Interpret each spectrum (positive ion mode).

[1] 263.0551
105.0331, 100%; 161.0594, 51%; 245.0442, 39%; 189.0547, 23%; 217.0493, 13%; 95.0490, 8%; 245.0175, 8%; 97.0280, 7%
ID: C13H11O6+; most likely C13H10O6 as [M+H]+. No structure assigned. (p = 0.96). Retention time: 8.7 min.
Peak formulas, by exact mass: 245.0442 C13H9O5+ loss of H2O | 217.0493 C12H9O4+ loss of CH2O2 | 189.0547 C11H9O3+ loss of C2H2O3 | 161.0594 C10H9O2+ | 105.0331 C7H5O+ | 97.0280 C5H5O2+ | 95.0490 C6H7O+

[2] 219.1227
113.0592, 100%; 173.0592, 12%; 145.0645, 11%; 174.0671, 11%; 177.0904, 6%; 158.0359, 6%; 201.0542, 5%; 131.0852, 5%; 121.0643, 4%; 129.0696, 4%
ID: C10H19O5+; most likely C10H18O5 as [M+H]+. No structure assigned. (p = 0.97). Retention time: 9.7 min.
Structure candidates for C10H18O5 [M+H]+, most likely first: 2-[2-(2-hydroxyethoxy)ethoxy]ethyl 2-methylprop-2-enoate, C=C(C)C(=O)OCCOCCOCCO: 0.09 | O=C(OCCOCCOCCO)C1CC1 (in silico): 0.05 | other: 0.86
Peak formulas, by exact mass: 129.0696 C10H9+ loss of H10O5 | 121.0643 C8H9O+ loss of C2H10O4 | 113.0592 C6H9O2+

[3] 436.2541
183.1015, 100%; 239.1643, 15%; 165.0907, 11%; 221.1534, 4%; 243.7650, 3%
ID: C20H38NO9+; most likely C20H34O9 as [M+NH4]+. No structure assigned. (p = 1.00). Retention time: 9.6 min.
Peak formulas, by exact mass: 239.1643 C14H23O3+ | 221.1534 C14H21O2+ | 183.1015 C10H15O3+ | 165.0907 C10H13O2+

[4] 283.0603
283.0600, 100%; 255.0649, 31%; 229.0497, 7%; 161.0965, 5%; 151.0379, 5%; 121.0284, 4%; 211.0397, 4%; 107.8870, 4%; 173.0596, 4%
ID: Composition C16H11O5+; not identified further. (p = 1.00). Retention time: 6.7 min.
Peak formulas, by exact mass: 283.0600 C16H11O5+ (precursor) | 255.0649 C15H11O4+ loss of CO | 229.0497 C13H9O4+ loss of C3H2O | 151.0379 C8H7O3+ | 121.0284 C7H5O2+

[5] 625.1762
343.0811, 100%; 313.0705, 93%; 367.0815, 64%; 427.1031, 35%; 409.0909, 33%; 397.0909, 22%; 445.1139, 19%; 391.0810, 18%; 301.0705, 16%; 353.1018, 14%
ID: Composition C28H33O16+; not identified further. (p = 1.00). Retention time: 8.7 min.
Peak formulas, by exact mass: 397.0909 C21H17O8+ | 353.1018 C20H17O6+ | 343.0811 C18H15O7+ | 313.0705 C17H13O6+ | 301.0705 C16H13O6+

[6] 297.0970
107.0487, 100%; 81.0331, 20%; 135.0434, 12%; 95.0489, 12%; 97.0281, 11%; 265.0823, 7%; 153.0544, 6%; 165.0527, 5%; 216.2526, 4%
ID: Composition C14H17O7+; not identified further. (p = 1.00). Retention time: 9.3 min.
Peak formulas, by exact mass: 153.0544 C8H9O3+ | 135.0434 C8H7O2+ | 107.0487 C7H7O+ | 97.0281 C5H5O2+ | 95.0489 C6H7O+ | 81.0331 C5H5O+

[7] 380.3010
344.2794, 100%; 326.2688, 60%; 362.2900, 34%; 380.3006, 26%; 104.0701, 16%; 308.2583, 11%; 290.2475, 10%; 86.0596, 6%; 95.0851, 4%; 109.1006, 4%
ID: C19H42NO6+; most likely C19H41NO6 as [M+H]+. No structure assigned. (p = 0.86). Retention time: 8.7 min.
Peak formulas, by exact mass: 380.3006 C19H42NO6+ (precursor) | 362.2900 C19H40NO5+ loss of H2O | 344.2794 C19H38NO4+ loss of 2 H2O | 326.2688 C19H36NO3+ loss of 3 H2O | 308.2583 C19H34NO2+ loss of H8O4 | 290.2475 C19H32NO+ loss of H10O5 | 104.0701 C4H10NO2+ | 95.0851 C7H11+ | 86.0596 C4H8NO+

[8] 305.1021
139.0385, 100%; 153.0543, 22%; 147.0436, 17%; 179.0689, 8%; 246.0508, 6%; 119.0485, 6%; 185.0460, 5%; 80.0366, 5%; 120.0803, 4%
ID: C16H17O6+; most likely C16H16O6 as [M+H]+. No structure assigned. Class: Isoflavonoids. (p = 0.97). Retention time: 8.5 min.
Peak formulas, by exact mass: 179.0689 C10H11O3+ | 153.0543 C8H9O3+ | 147.0436 C9H7O2+ | 139.0385 C7H7O3+ | 119.0485 C8H7O+

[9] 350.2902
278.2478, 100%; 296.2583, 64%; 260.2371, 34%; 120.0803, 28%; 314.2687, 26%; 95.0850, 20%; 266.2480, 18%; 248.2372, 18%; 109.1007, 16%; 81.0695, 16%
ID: Composition C18H40NO5+; not identified further. (p = 0.92). Retention time: 9.2 min.
Peak formulas, by exact mass: 314.2687 C18H36NO3+ loss of 2 H2O | 296.2583 C18H34NO2+ loss of 3 H2O | 278.2478 C18H32NO+ loss of H8O4 | 260.2371 C18H30N+ loss of H10O5 | 248.2372 C17H30N+ | 120.0803 C8H10N+ | 109.1007 C8H13+ | 95.0850 C7H11+ | 81.0695 C6H9+

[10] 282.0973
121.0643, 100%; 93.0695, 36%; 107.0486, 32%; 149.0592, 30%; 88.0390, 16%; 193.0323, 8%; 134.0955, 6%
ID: C13H16NO6+; most likely C13H15NO6 as [M+H]+. No structure assigned. (p = 0.98). Retention time: 8.4 min.
Peak formulas, by exact mass: 149.0592 C9H9O2+ | 134.0955 C9H12N+ | 121.0643 C8H9O+ | 107.0486 C7H7O+ | 93.0695 C7H9+ | 88.0390 C3H6NO2+

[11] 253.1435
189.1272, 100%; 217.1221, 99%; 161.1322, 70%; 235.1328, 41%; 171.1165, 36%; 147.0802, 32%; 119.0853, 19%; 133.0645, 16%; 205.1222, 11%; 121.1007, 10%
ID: Level 3: related to the [M+H]+ ion of Zaluzanin C, 15-hydroxy, C=C1C(=O)OC2C1CCC(=C)C1CC(O)C(CO)C12, with -C (-12.0000 Da). Likely C14H20O4, observed as [M+H]+. The formula is firmer than the structure. Retention time: 10.1 min.
Peak formulas, by exact mass: 235.1328 C14H19O3+ loss of H2O | 217.1221 C14H17O2+ loss of 2 H2O | 205.1222 C13H17O2+ loss of CH4O2 | 189.1272 C13H17O+ loss of CH2O2 + H2O | 171.1165 C13H15+ loss of CH6O4 | 161.1322 C12H17+ loss of C2H4O4 | 147.0802 C10H11O+ | 121.1007 C9H13+ | 119.0853 C9H11+

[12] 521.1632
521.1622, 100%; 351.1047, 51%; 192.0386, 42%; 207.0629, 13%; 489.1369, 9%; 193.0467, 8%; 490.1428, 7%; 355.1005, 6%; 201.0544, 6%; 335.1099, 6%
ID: C23H30NaO12+; most likely C23H30O12 as [M+Na]+. No structure assigned. Class: Organooxygen compounds. (p = 0.94). Retention time: 9.8 min.
Peak formulas, by exact mass: 521.1622 C23H30NaO12+ (precursor) | 490.1428 C22H27NaO11+• | 355.1005 C16H19O9+ | 351.1047 C15H20NaO8+ | 335.1099 C15H20NaO7+ | 207.0629 C9H12NaO4+ | 201.0544 C12H9O3+ | 193.0467 C8H10NaO4+ | 192.0386 C8H9NaO4+•

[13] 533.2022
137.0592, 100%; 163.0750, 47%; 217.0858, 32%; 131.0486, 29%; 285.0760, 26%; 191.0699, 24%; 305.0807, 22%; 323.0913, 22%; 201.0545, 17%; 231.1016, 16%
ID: Composition C27H33O11+; not identified further. (p = 0.95). Retention time: 8.9 min.
Peak formulas, by exact mass: 323.0913 C19H15O5+ | 231.1016 C14H15O3+ | 217.0858 C13H13O3+ | 201.0545 C12H9O3+ | 191.0699 C11H11O3+ | 163.0750 C10H11O2+ | 137.0592 C8H9O2+ | 131.0486 C9H7O+

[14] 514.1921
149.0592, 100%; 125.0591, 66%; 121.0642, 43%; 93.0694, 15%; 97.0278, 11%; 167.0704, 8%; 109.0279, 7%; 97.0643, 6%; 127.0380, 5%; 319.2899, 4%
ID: C23H32NO12+; most likely C23H28O12 as [M+NH4]+. No structure assigned. (p = 0.96). Retention time: 9.8 min.
Structure candidates for C23H28O12 [M+NH4]+, most likely first: 10-O-Vanilloylaucubin, COc1cc(C(=O)OCC2=CC(O)C3C=COC(OC4OC(CO)C(O)C(O)C4O)C23)ccc1O: 0.05 | COc1cc(C(=O)OCC2OC(OC3OC=CC4(O)CC5OC5(C)C34)C(O)C(O)C2O)ccc1O: 0.05 | other: 0.90
Peak formulas, by exact mass: 167.0704 C9H11O3+ | 149.0592 C9H9O2+ | 127.0380 C6H7O3+ | 125.0591 C7H9O2+ | 121.0642 C8H9O+ | 109.0279 C6H5O2+ | 97.0643 C6H9O+ | 97.0278 C5H5O2+ | 93.0694 C7H9+

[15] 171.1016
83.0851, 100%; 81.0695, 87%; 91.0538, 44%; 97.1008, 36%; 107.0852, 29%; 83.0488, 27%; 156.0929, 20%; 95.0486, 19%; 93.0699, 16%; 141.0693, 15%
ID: Composition C9H15O3+; not identified further. (p = 1.00). Retention time: 10.3 min.
Peak formulas, by exact mass: 107.0852 C8H11+ loss of CH2O2 + H2O | 97.1008 C7H13+ loss of C2H2O3 | 95.0486 C6H7O+ loss of C3H8O2 | 93.0699 C7H9+ loss of C2H6O3 | 91.0538 C7H7+ loss of C2H8O3 | 83.0851 C6H11+ loss of C3H4O3 | 83.0488 C5H7O+ loss of C4H8O2 | 81.0695 C6H9+ loss of C3H6O3

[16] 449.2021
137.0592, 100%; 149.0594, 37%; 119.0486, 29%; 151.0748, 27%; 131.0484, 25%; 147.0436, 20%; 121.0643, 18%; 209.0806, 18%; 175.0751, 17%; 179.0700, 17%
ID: Formula only (level 4): C20H32O11, [M+H]+. Retention time: 8.4 min.
Peak formulas, by exact mass: 209.0806 C11H13O4+ | 179.0700 C10H11O3+ | 175.0751 C11H11O2+ | 151.0748 C9H11O2+ | 149.0594 C9H9O2+ | 147.0436 C9H7O2+ | 137.0592 C8H9O2+ | 131.0484 C9H7O+ | 121.0643 C8H9O+ | 119.0486 C8H7O+

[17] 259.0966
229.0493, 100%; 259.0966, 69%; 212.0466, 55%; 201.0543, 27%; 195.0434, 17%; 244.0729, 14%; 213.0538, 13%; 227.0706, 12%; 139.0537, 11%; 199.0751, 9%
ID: C15H15O4+; most likely C15H14O4 as [M+H]+. No structure assigned. (p = 0.87). Retention time: 6.7 min.
Peak formulas, by exact mass: 259.0966 C15H15O4+ (precursor) | 244.0729 C14H12O4+• | 229.0493 C13H9O4+ loss of C2H6 | 213.0538 C13H9O3+ loss of C2H6O | 212.0466 C13H8O3+• | 201.0543 C12H9O3+ loss of C3H6O | 199.0751 C13H11O2+ loss of C2H4O2 | 195.0434 C13H7O2+ loss of C2H8O2 | 139.0537 C11H7+

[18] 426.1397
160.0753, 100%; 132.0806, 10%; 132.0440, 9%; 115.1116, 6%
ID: Composition C19H24NO10+; not identified further. (p = 0.97). Retention time: 8.2 min.
Peak formulas, by exact mass: 160.0753 C10H10NO+ | 132.0806 C9H10N+ | 132.0440 C8H6NO+ | 115.1116 C7H15O+

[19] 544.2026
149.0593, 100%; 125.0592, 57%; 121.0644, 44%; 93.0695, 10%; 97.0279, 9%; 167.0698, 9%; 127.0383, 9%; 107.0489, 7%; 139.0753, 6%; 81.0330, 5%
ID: C24H34NO13+; most likely C24H30O13 as [M+NH4]+. No structure assigned. (p = 0.99). Retention time: 9.6 min.
Peak formulas, by exact mass: 167.0698 C9H11O3+ | 149.0593 C9H9O2+ | 139.0753 C8H11O2+ | 127.0383 C6H7O3+ | 125.0592 C7H9O2+ | 121.0644 C8H9O+ | 107.0489 C7H7O+ | 97.0279 C5H5O2+ | 93.0695 C7H9+ | 81.0330 C5H5O+

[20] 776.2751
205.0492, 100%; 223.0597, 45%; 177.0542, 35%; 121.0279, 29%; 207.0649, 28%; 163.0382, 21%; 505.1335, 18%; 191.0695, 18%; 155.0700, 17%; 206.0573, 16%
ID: C37H46NO17+; most likely C37H42O17 as [M+NH4]+. No structure assigned. (p = 0.93). Retention time: 9.1 min.
Peak formulas, by exact mass: 505.1335 C24H25O12+ | 223.0597 C11H11O5+ | 207.0649 C11H11O4+ | 206.0573 C11H10O4+• | 205.0492 C11H9O4+ | 191.0695 C11H11O3+ | 177.0542 C10H9O3+ | 163.0382 C9H7O3+ | 155.0700 C8H11O3+ | 121.0279 C7H5O2+

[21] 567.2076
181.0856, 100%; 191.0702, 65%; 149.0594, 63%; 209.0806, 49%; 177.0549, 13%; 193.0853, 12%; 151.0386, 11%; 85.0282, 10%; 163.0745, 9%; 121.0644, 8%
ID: Composition C27H35O13+; not identified further. (p = 0.99). Retention time: 9.4 min.
Peak formulas, by exact mass: 209.0806 C11H13O4+ | 193.0853 C11H13O3+ | 191.0702 C11H11O3+ | 181.0856 C10H13O3+ | 177.0549 C10H9O3+ | 163.0745 C10H11O2+ | 151.0386 C8H7O3+ | 149.0594 C9H9O2+ | 121.0644 C8H9O+ | 85.0282 C4H5O2+

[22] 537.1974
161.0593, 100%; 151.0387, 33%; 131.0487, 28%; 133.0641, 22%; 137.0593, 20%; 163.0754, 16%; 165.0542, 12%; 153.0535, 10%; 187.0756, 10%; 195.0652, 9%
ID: Composition C26H33O12+; not identified further. (p = 0.94). Retention time: 9.1 min.
Peak formulas, by exact mass: 195.0652 C10H11O4+ | 187.0756 C12H11O2+ | 165.0542 C9H9O3+ | 163.0754 C10H11O2+ | 161.0593 C10H9O2+ | 153.0535 C8H9O3+ | 151.0387 C8H7O3+ | 137.0593 C8H9O2+ | 133.0641 C9H9O+ | 131.0487 C9H7O+

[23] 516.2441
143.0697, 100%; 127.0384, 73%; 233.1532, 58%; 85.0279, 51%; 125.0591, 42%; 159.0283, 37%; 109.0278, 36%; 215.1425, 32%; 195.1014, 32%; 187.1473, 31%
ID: C24H38NO11+; most likely C24H34O11 as [M+NH4]+. No structure assigned. (p = 0.98). Retention time: 10.3 min.
Peak formulas, by exact mass: 233.1532 C15H21O2+ | 215.1425 C15H19O+ | 195.1014 C11H15O3+ | 187.1473 C14H19+ | 159.0283 C6H7O5+ | 143.0697 C7H11O3+ | 127.0384 C6H7O3+ | 125.0591 C7H9O2+ | 109.0278 C6H5O2+ | 85.0279 C4H5O2+

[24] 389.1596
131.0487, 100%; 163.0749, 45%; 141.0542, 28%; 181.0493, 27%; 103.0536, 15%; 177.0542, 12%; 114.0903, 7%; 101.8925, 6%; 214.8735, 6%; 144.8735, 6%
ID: C21H25O7+; most likely C21H24O7 as [M+H]+. No structure assigned. (p = 0.70). Retention time: 8.1 min.
Peak formulas, by exact mass: 181.0493 C9H9O4+ | 177.0542 C10H9O3+ | 163.0749 C10H11O2+ | 141.0542 C7H9O3+ | 131.0487 C9H7O+ | 103.0536 C8H7+

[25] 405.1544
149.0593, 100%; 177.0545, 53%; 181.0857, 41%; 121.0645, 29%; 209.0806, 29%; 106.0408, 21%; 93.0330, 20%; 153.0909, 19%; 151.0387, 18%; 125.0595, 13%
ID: C21H25O8+; most likely C21H24O8 as [M+H]+. No structure assigned. (p = 0.95). Retention time: 9.3 min.
Structure candidates for C21H24O8 [M+H]+, most likely first: Mallotophenone, COc1c(C)c(O)c(C(C)=O)c(O)c1Cc1c(O)c(C(C)=O)c(O)c(C)c1OC: 0.35 | other: 0.65
Peak formulas, by exact mass: 209.0806 C11H13O4+ | 181.0857 C10H13O3+ | 177.0545 C10H9O3+ | 153.0909 C9H13O2+ | 151.0387 C8H7O3+ | 149.0593 C9H9O2+ | 125.0595 C7H9O2+ | 121.0645 C8H9O+ | 106.0408 C7H6O+• | 93.0330 C6H5O+

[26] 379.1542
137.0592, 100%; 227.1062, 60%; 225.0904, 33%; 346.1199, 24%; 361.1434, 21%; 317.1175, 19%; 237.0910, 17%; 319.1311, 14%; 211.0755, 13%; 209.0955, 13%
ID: Composition C23H23O5+; not identified further. (p = 0.99). Retention time: 9.5 min.
Peak formulas, by exact mass: 346.1199 C22H18O4+• | 319.1311 C21H19O3+ loss of C2H4O2 | 237.0910 C16H13O2+ | 227.1062 C15H15O2+ | 225.0904 C15H13O2+ | 211.0755 C14H11O2+ | 209.0955 C15H13O+ | 137.0592 C8H9O2+

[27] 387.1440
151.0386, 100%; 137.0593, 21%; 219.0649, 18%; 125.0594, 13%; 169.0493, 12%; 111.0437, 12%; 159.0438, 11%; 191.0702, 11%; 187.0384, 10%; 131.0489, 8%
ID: C21H23O7+; most likely C21H22O7 as [M+H]+. No structure assigned. (p = 0.74). Retention time: 8.6 min.
Peak formulas, by exact mass: 219.0649 C12H11O4+ | 191.0702 C11H11O3+ | 187.0384 C11H7O3+ | 169.0493 C8H9O4+ | 159.0438 C10H7O2+ | 151.0386 C8H7O3+ | 137.0593 C8H9O2+ | 131.0489 C9H7O+ | 125.0594 C7H9O2+ | 111.0437 C6H7O2+

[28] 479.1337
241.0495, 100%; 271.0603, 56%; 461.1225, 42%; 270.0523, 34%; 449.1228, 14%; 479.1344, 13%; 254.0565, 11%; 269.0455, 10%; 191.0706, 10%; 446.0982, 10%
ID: Composition C26H23O9+; not identified further. (p = 0.99). Retention time: 10.1 min.
Peak formulas, by exact mass: 479.1344 C26H23O9+ (precursor) | 461.1225 C26H21O8+ loss of H2O | 449.1228 C25H21O8+ loss of CH2O | 270.0523 C15H10O5+• | 254.0565 C15H10O4+• | 241.0495 C14H9O4+ | 191.0706 C11H11O3+

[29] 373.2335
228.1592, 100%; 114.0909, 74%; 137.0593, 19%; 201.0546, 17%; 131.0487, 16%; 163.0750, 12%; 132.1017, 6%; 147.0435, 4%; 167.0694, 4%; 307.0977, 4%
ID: C18H33N2O6+; most likely C18H32N2O6 as [M+H]+. No structure assigned. (p = 0.93). Retention time: 8.9 min.
Peak formulas, by exact mass: 228.1592 C12H22NO3+ | 201.0546 C12H9O3+ | 163.0750 C10H11O2+ | 137.0593 C8H9O2+ | 132.1017 C6H14NO2+ | 131.0487 C9H7O+ | 114.0909 C6H12NO+

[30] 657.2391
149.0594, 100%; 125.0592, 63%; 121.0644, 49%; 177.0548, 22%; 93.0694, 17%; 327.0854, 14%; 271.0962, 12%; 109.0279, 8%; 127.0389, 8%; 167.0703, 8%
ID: Composition C30H41O16+; not identified further. Class: Prenol lipids. (p = 0.95). Retention time: 9.8 min.
Peak formulas, by exact mass: 327.0854 C18H15O6+ | 271.0962 C16H15O4+ | 177.0548 C10H9O3+ | 167.0703 C9H11O3+ | 149.0594 C9H9O2+ | 127.0389 C6H7O3+ | 125.0592 C7H9O2+ | 121.0644 C8H9O+ | 109.0279 C6H5O2+ | 93.0694 C7H9+

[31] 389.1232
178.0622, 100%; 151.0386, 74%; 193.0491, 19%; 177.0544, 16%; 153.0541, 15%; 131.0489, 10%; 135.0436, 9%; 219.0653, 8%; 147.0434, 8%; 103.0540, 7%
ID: C20H21O8+; most likely C20H20O8 as [M+H]+. No structure assigned. (p = 0.84). Retention time: 9.2 min.
Structure candidates for C20H20O8 [M+H]+, most likely first: COc1cc(C2Oc3cc(C=CC=O)cc(OC)c3OC2CO)cc(O)c1O: 0.16 | other: 0.84
Peak formulas, by exact mass: 219.0653 C12H11O4+ | 193.0491 C10H9O4+ | 178.0622 C10H10O3+• | 177.0544 C10H9O3+ | 153.0541 C8H9O3+ | 151.0386 C8H7O3+ | 147.0434 C9H7O2+ | 135.0436 C8H7O2+ | 131.0489 C9H7O+ | 103.0540 C8H7+

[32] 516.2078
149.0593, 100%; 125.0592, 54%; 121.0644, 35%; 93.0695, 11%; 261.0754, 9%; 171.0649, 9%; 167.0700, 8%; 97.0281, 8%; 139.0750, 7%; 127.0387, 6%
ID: C23H34NO12+; most likely C23H30O12 as [M+NH4]+. No structure assigned. (p = 0.99). Retention time: 9.8 min.
Peak formulas, by exact mass: 261.0754 C14H13O5+ | 171.0649 C8H11O4+ | 167.0700 C9H11O3+ | 149.0593 C9H9O2+ | 139.0750 C8H11O2+ | 127.0387 C6H7O3+ | 125.0592 C7H9O2+ | 121.0644 C8H9O+ | 97.0281 C5H5O2+ | 93.0695 C7H9+

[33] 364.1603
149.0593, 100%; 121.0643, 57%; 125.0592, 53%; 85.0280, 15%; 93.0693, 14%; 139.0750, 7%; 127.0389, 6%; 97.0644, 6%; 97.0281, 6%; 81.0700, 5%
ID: Composition C15H26NO9+; not identified further. (p = 1.00). Retention time: 8.3 min.
Peak formulas, by exact mass: 149.0593 C9H9O2+ | 139.0750 C8H11O2+ | 127.0389 C6H7O3+ | 125.0592 C7H9O2+ | 121.0643 C8H9O+ | 97.0644 C6H9O+ | 97.0281 C5H5O2+ | 93.0693 C7H9+ | 85.0280 C4H5O2+ | 81.0700 C6H9+

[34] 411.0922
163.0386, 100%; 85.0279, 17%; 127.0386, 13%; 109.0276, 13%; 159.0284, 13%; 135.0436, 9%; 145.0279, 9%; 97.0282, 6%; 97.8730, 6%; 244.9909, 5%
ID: Composition C18H19O11+; not identified further. (p = 0.99). Retention time: 8.3 min.
Peak formulas, by exact mass: 163.0386 C9H7O3+ | 159.0284 C6H7O5+ | 145.0279 C9H5O2+ | 135.0436 C8H7O2+ | 127.0386 C6H7O3+ | 109.0276 C6H5O2+ | 97.0282 C5H5O2+ | 85.0279 C4H5O2+

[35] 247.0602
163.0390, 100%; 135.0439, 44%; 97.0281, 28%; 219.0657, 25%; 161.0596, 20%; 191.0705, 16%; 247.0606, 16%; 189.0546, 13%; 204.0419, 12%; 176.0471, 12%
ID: Composition C13H11O5+; not identified further. (p = 1.00). Retention time: 8.6 min.
Peak formulas, by exact mass: 247.0606 C13H11O5+ (precursor) | 204.0419 C11H8O4+• | 191.0705 C11H11O3+ loss of C2O2 | 189.0546 C11H9O3+ loss of C2H2O2 | 176.0471 C10H8O3+• | 163.0390 C9H7O3+ loss of C4H4O2 | 161.0596 C10H9O2+ loss of C3H2O3 | 135.0439 C8H7O2+ | 97.0281 C5H5O2+

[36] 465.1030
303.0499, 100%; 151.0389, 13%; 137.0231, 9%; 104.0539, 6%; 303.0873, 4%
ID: Composition C21H21O12+; not identified further. Class: Flavonoids. (p = 1.00). Retention time: 9.0 min.
Peak formulas, by exact mass: 303.0499 C15H11O7+ | 151.0389 C8H7O3+ | 137.0231 C7H5O3+

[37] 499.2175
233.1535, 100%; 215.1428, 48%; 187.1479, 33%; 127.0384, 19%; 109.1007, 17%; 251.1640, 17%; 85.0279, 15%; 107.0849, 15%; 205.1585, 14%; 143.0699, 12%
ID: C24H35O11+; most likely C24H34O11 as [M+H]+. No structure assigned. Class: Prenol lipids. (p = 0.94). Retention time: 10.3 min.
Peak formulas, by exact mass: 251.1640 C15H23O3+ | 233.1535 C15H21O2+ | 215.1428 C15H19O+ | 205.1585 C14H21O+ | 187.1479 C14H19+ | 143.0699 C7H11O3+ | 127.0384 C6H7O3+ | 109.1007 C8H13+ | 107.0849 C8H11+ | 85.0279 C4H5O2+

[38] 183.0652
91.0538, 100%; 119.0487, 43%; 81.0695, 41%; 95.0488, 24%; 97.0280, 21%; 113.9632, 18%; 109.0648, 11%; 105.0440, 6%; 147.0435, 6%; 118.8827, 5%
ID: C9H11O4+; most likely C9H10O4 as [M+H]+. No structure assigned. (p = 0.91). Retention time: 7.2 min.
Peak formulas, by exact mass: 147.0435 C9H7O2+ loss of 2 H2O | 119.0487 C8H7O+ loss of CH2O2 + H2O | 109.0648 C7H9O+ loss of C2H2O3 | 97.0280 C5H5O2+ loss of C4H6O2 | 95.0488 C6H7O+ loss of C3H4O3 | 91.0538 C7H7+ loss of C2H4O4 | 81.0695 C6H9+

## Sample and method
Source: Sorghum bicolor
MS platform: Orbitrap Fusion
Method: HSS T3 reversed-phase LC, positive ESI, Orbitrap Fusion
Strain: accession PI29
Material: root
Title: Sorghum Root Metabolomics
Accession: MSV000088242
